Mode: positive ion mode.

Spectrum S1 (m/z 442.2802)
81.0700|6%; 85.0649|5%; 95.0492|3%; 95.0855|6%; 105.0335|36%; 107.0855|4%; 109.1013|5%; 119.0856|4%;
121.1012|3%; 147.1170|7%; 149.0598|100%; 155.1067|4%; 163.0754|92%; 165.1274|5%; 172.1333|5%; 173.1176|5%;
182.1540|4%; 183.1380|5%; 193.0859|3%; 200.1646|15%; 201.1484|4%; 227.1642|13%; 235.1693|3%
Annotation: Best ion formula, uncertain: C23H40NO7+. Estimated probability 0.84. Retention time: 612 s.
Peak assignments: 81.0700 C6H9+; 85.0649 C5H9O+; 95.0855 C7H11+; 105.0335 C7H5O+; 109.1013 C8H13+; 147.1170 C11H15+; 149.0598 C9H9O2+; 163.0754 C10H11O2+; 165.1274 C11H17O+; 172.1333 C9H18NO2+; 173.1176 C9H17O3+; 182.1540 C11H20NO+; 183.1380 C11H19O2+; 200.1646 C11H22NO2+; 201.1484 C11H21O3+; 227.1642 C13H23O3+

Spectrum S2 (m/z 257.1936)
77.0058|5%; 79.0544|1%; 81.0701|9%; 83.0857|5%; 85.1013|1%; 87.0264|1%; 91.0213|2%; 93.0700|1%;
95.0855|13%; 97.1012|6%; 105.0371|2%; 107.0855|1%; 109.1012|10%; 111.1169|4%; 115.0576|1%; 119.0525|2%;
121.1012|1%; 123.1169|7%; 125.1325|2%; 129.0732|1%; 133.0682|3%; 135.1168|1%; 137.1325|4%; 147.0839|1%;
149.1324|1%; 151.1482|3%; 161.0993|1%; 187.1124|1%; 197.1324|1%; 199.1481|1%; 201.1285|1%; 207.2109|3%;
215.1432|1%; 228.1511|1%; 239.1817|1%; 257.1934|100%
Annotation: Composition C15H29OS+; not identified further. Estimated probability 0.95. Retention time: 618 s.
Peak assignments: 77.0058 C2H5OS+; 79.0544 C6H7+; 81.0701 C6H9+; 83.0857 C6H11+; 85.1013 C6H13+; 87.0264 C4H7S+; 91.0213 C3H7OS+; 93.0700 C7H9+; 95.0855 C7H11+; 97.1012 C7H13+; 105.0371 C4H9OS+; 107.0855 C8H11+; 109.1012 C8H13+; 111.1169 C8H15+; 115.0576 C6H11S+; 119.0525 C5H11OS+; 121.1012 C9H13+; 123.1169 C9H15+; 125.1325 C9H17+; 129.0732 C7H13S+; 133.0682 C6H13OS+; 135.1168 C10H15+; 137.1325 C10H17+; 147.0839 C7H15OS+; 149.1324 C11H17+; 151.1482 C11H19+; 161.0993 C8H17OS+ (loss of C7H12); 207.2109 C15H27+ (loss of H2OS); 257.1934 precursor

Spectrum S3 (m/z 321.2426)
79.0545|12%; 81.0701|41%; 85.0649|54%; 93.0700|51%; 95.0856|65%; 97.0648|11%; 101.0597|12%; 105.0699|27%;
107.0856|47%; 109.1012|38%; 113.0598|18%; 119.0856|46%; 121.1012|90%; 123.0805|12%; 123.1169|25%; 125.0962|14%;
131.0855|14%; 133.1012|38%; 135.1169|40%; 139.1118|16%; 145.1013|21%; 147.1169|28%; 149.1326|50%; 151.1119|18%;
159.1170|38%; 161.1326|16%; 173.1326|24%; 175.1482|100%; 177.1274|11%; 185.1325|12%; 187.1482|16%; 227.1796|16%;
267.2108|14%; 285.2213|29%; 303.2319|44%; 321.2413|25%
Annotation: Composition C20H33O3+; not identified further. Estimated probability 1.00. Retention time: 618 s.
Peak assignments: 79.0545 C6H7+; 81.0701 C6H9+; 85.0649 C5H9O+; 93.0700 C7H9+; 95.0856 C7H11+; 97.0648 C6H9O+; 101.0597 C5H9O2+; 105.0699 C8H9+; 107.0856 C8H11+; 109.1012 C8H13+; 113.0598 C6H9O2+; 119.0856 C9H11+; 121.1012 C9H13+; 123.0805 C8H11O+; 123.1169 C9H15+; 125.0962 C8H13O+; 131.0855 C10H11+; 133.1012 C10H13+; 135.1169 C10H15+; 139.1118 C9H15O+; 145.1013 C11H13+; 147.1169 C11H15+; 149.1326 C11H17+; 151.1119 C10H15O+; 159.1170 C12H15+; 161.1326 C12H17+; 173.1326 C13H17+; 175.1482 C13H19+; 177.1274 C12H17O+; 187.1482 C14H19+; 227.1796 C17H23+ (loss of C3H10O3); 267.2108 C20H27+ (loss of 3 H2O); 285.2213 C20H29O+ (loss of 2 H2O); 303.2319 C20H31O2+ (loss of H2O); 321.2413 precursor

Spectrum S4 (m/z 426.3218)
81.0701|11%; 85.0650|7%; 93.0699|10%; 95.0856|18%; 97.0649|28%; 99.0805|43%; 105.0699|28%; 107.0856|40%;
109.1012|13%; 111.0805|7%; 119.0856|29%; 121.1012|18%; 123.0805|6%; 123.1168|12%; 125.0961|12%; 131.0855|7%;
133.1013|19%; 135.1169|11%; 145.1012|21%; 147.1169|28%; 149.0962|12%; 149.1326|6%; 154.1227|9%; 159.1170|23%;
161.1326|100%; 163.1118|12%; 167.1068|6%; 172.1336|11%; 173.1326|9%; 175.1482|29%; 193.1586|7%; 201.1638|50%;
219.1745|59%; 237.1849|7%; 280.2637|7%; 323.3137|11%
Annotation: Composition C24H44NO5+; not identified further. Estimated probability 1.00. Retention time: 619 s.
Peak assignments: 81.0701 C6H9+; 85.0650 C5H9O+; 93.0699 C7H9+; 95.0856 C7H11+; 97.0649 C6H9O+; 99.0805 C6H11O+; 105.0699 C8H9+; 107.0856 C8H11+; 109.1012 C8H13+; 111.0805 C7H11O+; 119.0856 C9H11+; 121.1012 C9H13+; 123.0805 C8H11O+; 123.1168 C9H15+; 125.0961 C8H13O+; 131.0855 C10H11+; 133.1013 C10H13+; 135.1169 C10H15+; 145.1012 C11H13+; 147.1169 C11H15+; 149.0962 C10H13O+; 149.1326 C11H17+; 154.1227 C9H16NO+; 159.1170 C12H15+; 161.1326 C12H17+; 163.1118 C11H15O+; 167.1068 C10H15O2+; 172.1336 C9H18NO2+; 173.1326 C13H17+; 175.1482 C13H19+; 193.1586 C13H21O+; 201.1638 C15H21+; 219.1745 C15H23O+; 237.1849 C15H25O2+; 280.2637 C18H34NO+

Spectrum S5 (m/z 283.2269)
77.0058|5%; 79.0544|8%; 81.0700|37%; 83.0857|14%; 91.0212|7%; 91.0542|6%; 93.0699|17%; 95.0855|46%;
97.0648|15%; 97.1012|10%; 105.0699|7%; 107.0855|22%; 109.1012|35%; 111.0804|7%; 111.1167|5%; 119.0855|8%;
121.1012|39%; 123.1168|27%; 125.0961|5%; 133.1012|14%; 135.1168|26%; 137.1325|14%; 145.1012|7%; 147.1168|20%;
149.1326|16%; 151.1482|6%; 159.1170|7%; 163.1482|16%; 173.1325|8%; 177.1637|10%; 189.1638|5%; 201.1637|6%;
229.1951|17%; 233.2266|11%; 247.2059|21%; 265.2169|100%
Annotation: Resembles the [M+H]+ spectrum of FA 18:2;O (m/z 297.2424); the precursor differs by -CH2. (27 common, 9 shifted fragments) Ion C17H31O3+, neutral C17H30O3. Most simply one CH2 fewer (demethylated form or lower homolog), position undetermined. The formula is firmer than the structure. Retention time: 622 s.
Peak assignments: 79.0544 C6H7+; 81.0700 C6H9+; 83.0857 C6H11+; 91.0542 C7H7+; 93.0699 C7H9+; 95.0855 C7H11+; 97.0648 C6H9O+; 97.1012 C7H13+; 105.0699 C8H9+; 107.0855 C8H11+; 109.1012 C8H13+; 111.0804 C7H11O+; 119.0855 C9H11+; 121.1012 C9H13+; 123.1168 C9H15+; 125.0961 C8H13O+; 133.1012 C10H13+; 135.1168 C10H15+; 137.1325 C10H17+; 145.1012 C11H13+; 147.1168 C11H15+; 149.1326 C11H17+; 151.1482 C11H19+; 163.1482 C12H19+; 177.1637 C13H21+; 229.1951 C17H25+ (loss of 3 H2O); 247.2059 C17H27O+ (loss of 2 H2O); 265.2169 C17H29O2+ (loss of H2O)

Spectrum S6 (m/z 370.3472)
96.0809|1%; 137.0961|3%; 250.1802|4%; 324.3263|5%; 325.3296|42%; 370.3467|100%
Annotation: Not annotated. Retention time: 622 s.

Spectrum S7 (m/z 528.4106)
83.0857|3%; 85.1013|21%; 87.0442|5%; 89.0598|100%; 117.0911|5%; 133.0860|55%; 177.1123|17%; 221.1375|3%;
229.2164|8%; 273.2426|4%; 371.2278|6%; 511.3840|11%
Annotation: Likely formula C26H54O9 ([M+NH4]+, ion C26H58NO9+). Class: Organooxygen compounds. Estimated probability 1.00. Retention time: 624 s.
Peak assignments: 85.1013 C6H13+; 87.0442 C4H7O2+; 89.0598 C4H9O2+; 117.0911 C6H13O2+; 133.0860 C6H13O3+; 177.1123 C8H17O4+; 229.2164 C14H29O2+; 273.2426 C16H33O3+; 371.2278 C16H35O9+; 511.3840 C26H55O9+ (loss of NH3)
Ranked candidates for C26H54O9 [M+NH4]+: CCCCCCCCCCOCCOCCOCCOCCOCCOCCOCCOCCO 46%; CC(C)CCCCCCCOCCOCCOCCOCCOCCOCCOCCOCCO 5%; something else 49%

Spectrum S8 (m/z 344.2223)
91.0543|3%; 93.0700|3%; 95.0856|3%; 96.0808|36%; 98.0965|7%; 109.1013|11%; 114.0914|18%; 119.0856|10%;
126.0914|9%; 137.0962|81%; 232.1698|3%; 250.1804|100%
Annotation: Composition C21H30NO3+; not identified further. Estimated probability 0.97. Retention time: 625 s.
Peak assignments: 96.0808 C6H10N+; 98.0965 C6H12N+; 109.1013 C8H13+; 114.0914 C6H12NO+; 119.0856 C9H11+; 126.0914 C7H12NO+; 137.0962 C9H13O+; 250.1804 C15H24NO2+ (loss of C6H6O)

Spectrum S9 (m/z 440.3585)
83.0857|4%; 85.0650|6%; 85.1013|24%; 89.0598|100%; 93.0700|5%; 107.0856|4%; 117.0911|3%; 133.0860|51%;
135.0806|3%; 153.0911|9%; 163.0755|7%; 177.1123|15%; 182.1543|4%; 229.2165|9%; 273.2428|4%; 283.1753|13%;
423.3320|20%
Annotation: Likely formula C22H46O7 ([M+NH4]+, ion C22H50NO7+). Class: Organooxygen compounds. Estimated probability 0.97. Retention time: 626 s.
Peak assignments: 85.0650 C5H9O+; 85.1013 C6H13+; 89.0598 C4H9O2+; 93.0700 C7H9+; 107.0856 C8H11+; 133.0860 C6H13O3+; 153.0911 C9H13O2+; 163.0755 C10H11O2+; 177.1123 C8H17O4+; 229.2165 C14H29O2+; 283.1753 C12H27O7+; 423.3320 C22H47O7+ (loss of NH3)
Ranked candidates for C22H46O7 [M+NH4]+: CCCCCCCCCCOCCOCCOCCOCCOCCOCCO 45%; CC(C)CCCCCCCOCCOCCOCCOCCOCCOCCO 6%; something else 49%

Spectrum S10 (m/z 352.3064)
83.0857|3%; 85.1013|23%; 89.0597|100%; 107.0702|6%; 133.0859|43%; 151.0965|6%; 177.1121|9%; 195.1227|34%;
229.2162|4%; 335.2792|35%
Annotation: Likely formula C18H38O5 ([M+NH4]+, ion C18H42NO5+). Class: Organooxygen compounds. Estimated probability 0.99. Retention time: 626 s.
Peak assignments: 85.1013 C6H13+; 107.0702 C4H11O3+; 151.0965 C6H15O4+; 195.1227 C8H19O5+; 335.2792 C18H39O5+ (loss of NH3)
Ranked candidates for C18H38O5 [M+NH4]+: 2-[2-[2-(2-decoxyethoxy)ethoxy]ethoxy]ethanol, CCCCCCCCCCOCCOCCOCCOCCO 37%; 2-[2-[2-[2-(8-methylnonoxy)ethoxy]ethoxy]ethoxy]ethanol, CC(C)CCCCCCCOCCOCCOCCOCCO 5%; something else 58%

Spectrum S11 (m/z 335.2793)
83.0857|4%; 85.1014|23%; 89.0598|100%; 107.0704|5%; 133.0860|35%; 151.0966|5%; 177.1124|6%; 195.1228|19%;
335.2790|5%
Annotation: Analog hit: Tetraethyleneglycol monobutyl ether | CCCCOCCOCCOCCOCCO | [M+H]+ | delta +84.0939 | +C6H12. (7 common, 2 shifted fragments) Ion C18H39O5+, neutral C18H38O5. Treat the relationship as a lead only. Co-elutes with S10, which gives this ion as a fragment: possibly formed in the source. Retention time: 627 s.
Peak assignments: 83.0857 C6H11+; 107.0704 C4H11O3+; 151.0966 C6H15O4+; 195.1228 C8H19O5+; 335.2790 precursor

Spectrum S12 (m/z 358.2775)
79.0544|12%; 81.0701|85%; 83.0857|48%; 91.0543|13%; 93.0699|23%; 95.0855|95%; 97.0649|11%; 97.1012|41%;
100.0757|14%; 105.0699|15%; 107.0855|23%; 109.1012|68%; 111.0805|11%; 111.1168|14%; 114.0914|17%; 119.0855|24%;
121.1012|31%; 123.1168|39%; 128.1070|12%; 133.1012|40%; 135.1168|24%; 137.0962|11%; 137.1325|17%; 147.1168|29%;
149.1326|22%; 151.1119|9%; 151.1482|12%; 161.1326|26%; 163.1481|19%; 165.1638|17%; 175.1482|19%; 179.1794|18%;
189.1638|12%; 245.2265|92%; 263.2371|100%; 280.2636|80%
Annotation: C20H40NO2S+ fits the precursor and fragments; [M+H]+ of C20H39NO2S. Structure not assigned. Retention time: 627 s.
Peak assignments: 79.0544 C6H7+; 81.0701 C6H9+; 83.0857 C6H11+; 91.0543 C7H7+; 93.0699 C7H9+; 95.0855 C7H11+; 97.0649 C6H9O+; 97.1012 C7H13+; 100.0757 C5H10NO+; 105.0699 C8H9+; 107.0855 C8H11+; 109.1012 C8H13+; 111.0805 C7H11O+; 111.1168 C8H15+; 114.0914 C6H12NO+; 119.0855 C9H11+; 121.1012 C9H13+; 123.1168 C9H15+; 128.1070 C7H14NO+; 133.1012 C10H13+; 135.1168 C10H15+; 137.0962 C9H13O+; 137.1325 C10H17+; 147.1168 C11H15+; 149.1326 C11H17+; 151.1119 C10H15O+; 151.1482 C11H19+; 161.1326 C12H17+; 163.1481 C12H19+; 165.1638 C12H21+; 175.1482 C13H19+; 179.1794 C13H23+; 189.1638 C14H21+; 245.2265 C18H29+; 263.2371 C18H31O+ (loss of C2H9NOS); 280.2636 C18H34NO+ (loss of C2H6OS)

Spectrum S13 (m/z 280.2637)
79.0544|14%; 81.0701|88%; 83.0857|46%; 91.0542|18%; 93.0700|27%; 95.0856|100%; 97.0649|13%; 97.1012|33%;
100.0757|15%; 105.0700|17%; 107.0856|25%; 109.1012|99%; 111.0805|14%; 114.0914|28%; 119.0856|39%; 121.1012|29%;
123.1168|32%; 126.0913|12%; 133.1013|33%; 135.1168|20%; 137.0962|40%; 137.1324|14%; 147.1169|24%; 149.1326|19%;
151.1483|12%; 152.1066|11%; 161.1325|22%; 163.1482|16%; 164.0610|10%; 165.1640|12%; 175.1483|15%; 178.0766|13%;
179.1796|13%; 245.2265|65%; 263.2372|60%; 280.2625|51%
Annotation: Composition C18H34NO+; not identified further. Estimated probability 0.99. Retention time: 628 s.
Peak assignments: 79.0544 C6H7+; 81.0701 C6H9+; 83.0857 C6H11+; 91.0542 C7H7+; 93.0700 C7H9+; 95.0856 C7H11+; 97.0649 C6H9O+; 97.1012 C7H13+; 100.0757 C5H10NO+; 105.0700 C8H9+; 107.0856 C8H11+; 109.1012 C8H13+; 111.0805 C7H11O+; 114.0914 C6H12NO+; 119.0856 C9H11+; 121.1012 C9H13+; 123.1168 C9H15+; 126.0913 C7H12NO+; 133.1013 C10H13+; 135.1168 C10H15+; 137.0962 C9H13O+; 137.1324 C10H17+; 147.1169 C11H15+; 149.1326 C11H17+; 151.1483 C11H19+; 152.1066 C9H14NO+; 163.1482 C12H19+; 165.1640 C12H21+; 179.1796 C13H23+; 245.2265 C18H29+ (loss of H2O + NH3); 263.2372 C18H31O+ (loss of NH3); 280.2625 precursor

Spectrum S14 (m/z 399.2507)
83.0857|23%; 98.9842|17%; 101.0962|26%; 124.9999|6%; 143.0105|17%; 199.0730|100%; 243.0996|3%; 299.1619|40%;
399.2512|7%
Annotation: C18H39O7P, seen as [M+H]+. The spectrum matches Tri(butoxyethyl)phosphate, CCCCOCCOP(=O)(OCCOCCCC)OCCOCCCC (MSI level 2). Class: Organic acids and derivatives > Organic phosphoric acids and derivatives. Retention time: 630 s.
Peak assignments: 83.0857 C6H11+; 98.9842 H4O4P+; 101.0962 C6H13O+; 124.9999 C2H6O4P+; 143.0105 C2H8O5P+; 199.0730 C6H16O5P+; 243.0996 C8H20O6P+; 299.1619 C12H28O6P+; 399.2512 precursor

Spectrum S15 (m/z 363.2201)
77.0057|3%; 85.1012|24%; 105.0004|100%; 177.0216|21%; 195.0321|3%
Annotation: Likely formula C18H34O5S ([M+H]+, ion C18H35O5S+). Class: Carboxylic acids and derivatives. Estimated probability 0.98. Retention time: 631 s.
Peak assignments: 85.1012 C6H13+; 105.0004 C3H5O2S+; 177.0216 C6H9O4S+
Ranked candidates for C18H34O5S [M+H]+: CCCCCCCCCCCCOC(=O)CCS(=O)CCC(=O)O (in silico) 12%; something else 88%

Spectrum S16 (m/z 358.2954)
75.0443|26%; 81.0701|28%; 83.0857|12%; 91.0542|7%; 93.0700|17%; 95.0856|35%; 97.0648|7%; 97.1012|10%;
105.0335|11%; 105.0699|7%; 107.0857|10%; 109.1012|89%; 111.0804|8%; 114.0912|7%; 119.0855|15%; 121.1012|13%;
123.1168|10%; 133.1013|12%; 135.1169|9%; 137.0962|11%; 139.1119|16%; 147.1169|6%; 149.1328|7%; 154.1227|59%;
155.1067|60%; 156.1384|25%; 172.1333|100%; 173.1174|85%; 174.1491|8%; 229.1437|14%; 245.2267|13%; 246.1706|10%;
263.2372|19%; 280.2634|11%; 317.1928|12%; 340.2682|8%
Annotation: Composition C20H40NO4+; not identified further. Estimated probability 0.93. Retention time: 634 s.
Peak assignments: 75.0443 C3H7O2+; 81.0701 C6H9+; 83.0857 C6H11+; 91.0542 C7H7+; 93.0700 C7H9+; 95.0856 C7H11+; 97.0648 C6H9O+; 97.1012 C7H13+; 105.0335 C7H5O+; 105.0699 C8H9+; 107.0857 C8H11+; 109.1012 C8H13+; 111.0804 C7H11O+; 114.0912 C6H12NO+; 119.0855 C9H11+; 121.1012 C9H13+; 123.1168 C9H15+; 133.1013 C10H13+; 135.1169 C10H15+; 137.0962 C9H13O+; 139.1119 C9H15O+; 147.1169 C11H15+; 149.1328 C11H17+; 154.1227 C9H16NO+; 155.1067 C9H15O2+; 156.1384 C9H18NO+; 172.1333 C9H18NO2+; 173.1174 C9H17O3+; 174.1491 C9H20NO2+; 229.1437 C12H21O4+; 245.2267 C18H29+; 246.1706 C12H24NO4+; 263.2372 C18H31O+ (loss of C2H9NO3); 280.2634 C18H34NO+ (loss of C2H6O3)

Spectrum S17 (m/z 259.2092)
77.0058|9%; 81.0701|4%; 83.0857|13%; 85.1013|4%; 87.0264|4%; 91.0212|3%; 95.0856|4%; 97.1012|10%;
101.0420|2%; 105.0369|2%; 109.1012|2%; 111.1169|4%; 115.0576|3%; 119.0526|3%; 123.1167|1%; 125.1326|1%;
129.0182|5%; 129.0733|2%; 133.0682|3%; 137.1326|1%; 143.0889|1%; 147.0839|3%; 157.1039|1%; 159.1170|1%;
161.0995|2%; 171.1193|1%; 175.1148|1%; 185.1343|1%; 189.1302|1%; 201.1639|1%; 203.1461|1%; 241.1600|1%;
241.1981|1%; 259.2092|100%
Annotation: Likely formula C15H30OS ([M+H]+, ion C15H31OS+). Estimated probability 0.92. Retention time: 635 s.
Peak assignments: 77.0058 C2H5OS+; 81.0701 C6H9+; 83.0857 C6H11+; 85.1013 C6H13+; 87.0264 C4H7S+; 91.0212 C3H7OS+; 95.0856 C7H11+; 97.1012 C7H13+; 101.0420 C5H9S+; 105.0369 C4H9OS+; 109.1012 C8H13+; 111.1169 C8H15+; 115.0576 C6H11S+; 119.0526 C5H11OS+; 123.1167 C9H15+; 125.1326 C9H17+; 129.0733 C7H13S+; 133.0682 C6H13OS+; 137.1326 C10H17+; 143.0889 C8H15S+; 147.0839 C7H15OS+; 157.1039 C9H17S+; 161.0995 C8H17OS+ (loss of C7H14); 171.1193 C10H19S+ (loss of C5H12O); 175.1148 C9H19OS+ (loss of C6H12); 189.1302 C10H21OS+ (loss of C5H10); 203.1461 C11H23OS+ (loss of C4H8); 241.1981 C15H29S+ (loss of H2O); 259.2092 precursor

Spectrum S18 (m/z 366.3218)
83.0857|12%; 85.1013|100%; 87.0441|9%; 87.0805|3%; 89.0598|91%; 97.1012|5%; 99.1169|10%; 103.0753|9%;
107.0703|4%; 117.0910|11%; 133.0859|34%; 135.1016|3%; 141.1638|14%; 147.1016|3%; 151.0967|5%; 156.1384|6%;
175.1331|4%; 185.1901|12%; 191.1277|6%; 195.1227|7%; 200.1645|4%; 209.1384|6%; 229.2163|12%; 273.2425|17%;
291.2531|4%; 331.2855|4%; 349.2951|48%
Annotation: Likely formula C19H40O5 ([M+NH4]+, ion C19H44NO5+). Class: Organooxygen compounds. Estimated probability 0.98. Retention time: 639 s.
Peak assignments: 83.0857 C6H11+; 85.1013 C6H13+; 87.0441 C4H7O2+; 97.1012 C7H13+; 99.1169 C7H15+; 103.0753 C5H11O2+; 117.0910 C6H13O2+; 141.1638 C10H21+; 151.0967 C6H15O4+; 156.1384 C9H18NO+; 185.1901 C12H25O+; 191.1277 C9H19O4+; 195.1227 C8H19O5+; 209.1384 C9H21O5+; 273.2425 C16H33O3+ (loss of C3H11NO2); 349.2951 C19H41O5+ (loss of NH3)

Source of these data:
Source given for the study: environmental samples
Mass spectrometer: Q Exactive
Study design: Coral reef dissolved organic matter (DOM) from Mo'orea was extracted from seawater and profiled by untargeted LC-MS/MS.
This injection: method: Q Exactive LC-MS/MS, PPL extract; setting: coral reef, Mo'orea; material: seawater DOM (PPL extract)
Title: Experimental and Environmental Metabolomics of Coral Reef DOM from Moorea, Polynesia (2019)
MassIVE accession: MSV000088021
